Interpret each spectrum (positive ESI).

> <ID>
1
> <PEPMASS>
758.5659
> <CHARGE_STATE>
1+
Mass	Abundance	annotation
86.096	8	C5H12N+
125.001	7	C2H6O4P+
143.087	2
184.073	100	C5H15NO4P+
185.073	3
185.080	3
186.077	3
419.281	2
546.562	2
758.561	22	precursor
Result: Lipid: PC 34:2 (C42H80NO8P, [M+H]+). RT = 681 s Collision energy 15.

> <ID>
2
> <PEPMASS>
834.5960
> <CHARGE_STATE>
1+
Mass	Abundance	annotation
86.094	4
124.999	4	C2H6O4P+
184.073	100	C5H15NO4P+
451.301	4
577.528	3
584.479	3
650.515	3
695.503	7	C40H72O7P+
778.496	3
834.598	28	precursor
Result: Lipid: PC 40:6 (C48H84NO8P, [M+H]+). RT = 687 s Collision energy 15.

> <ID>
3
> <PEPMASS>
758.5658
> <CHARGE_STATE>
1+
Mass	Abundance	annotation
86.096	4
104.108	2
124.999	9	C2H6O4P+
184.073	100	C5H15NO4P+
184.234	3
185.077	5
186.078	3
469.520	3
749.213	3
758.568	21	precursor
Result: Lipid: PC 34:2 (C42H80NO8P, [M+H]+). Sum composition; the individual chains are not resolved. RT = 690 s Collision energy 15.

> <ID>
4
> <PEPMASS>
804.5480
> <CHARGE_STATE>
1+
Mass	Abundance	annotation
60.082	2
86.096	13	C5H12N+
124.999	6	C2H6O4P+
184.073	100	C5H15NO4P+
185.079	4
214.817	2
623.493	3
651.649	2
759.563	2
804.551	21	precursor
Result: PC 38:7, C46H78NO8P, [M+H]+; phosphatidylcholine by its class-specific fragments. RT = 693 s Collision energy 15.

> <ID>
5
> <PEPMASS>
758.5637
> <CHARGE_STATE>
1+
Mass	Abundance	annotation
86.096	8	C5H12N+
125.000	3
184.031	2
184.073	100	C5H15NO4P+
185.077	4
186.078	3
602.141	2
629.393	5
633.529	3
758.565	14	precursor
Result: PC 34:2, C42H80NO8P, [M+H]+; phosphatidylcholine by its class-specific fragments. RT = 698 s Collision energy 15.

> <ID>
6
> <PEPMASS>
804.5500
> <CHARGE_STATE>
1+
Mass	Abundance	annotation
86.097	9	C5H12N+
124.999	7	C2H6O4P+
184.073	100	C5H15NO4P+
185.074	2
185.079	3
804.547	28	precursor
Result: Lipid: PC 38:7 (C46H78NO8P, [M+H]+). Only the total of carbons and double bonds is known. RT = 703 s Collision energy 15.

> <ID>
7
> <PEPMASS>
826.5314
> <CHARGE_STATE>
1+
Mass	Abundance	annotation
184.074	28
621.482	7
643.468	80
644.470	42
645.468	7
767.444	18
767.458	46	C43H69NaO8P+ (C3H9N lost)
768.450	8
768.471	14	C43H70NaO8P+•
826.531	100	precursor
Result: C46H78NNaO8P+; most likely C46H78NO8P as [M+Na]+. No structure assigned. RT = 713 s Collision energy 15.

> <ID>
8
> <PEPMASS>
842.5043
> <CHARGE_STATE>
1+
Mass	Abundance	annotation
184.074	12
644.757	6
659.450	5
777.537	6
783.423	32
783.439	38	C43H69KO8P+ (C3H9N lost)
784.441	35	C43H70KO8P+•
785.446	21
830.573	7
842.504	100	precursor
Result: Lipid PC 38:7 (C46H78NO8P, [M+K]+); chains and positions are not fixed. This ion alone may not settle the call. RT = 715 s Collision energy 15.

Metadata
Acquired on: Waters SYNAPT G2-S
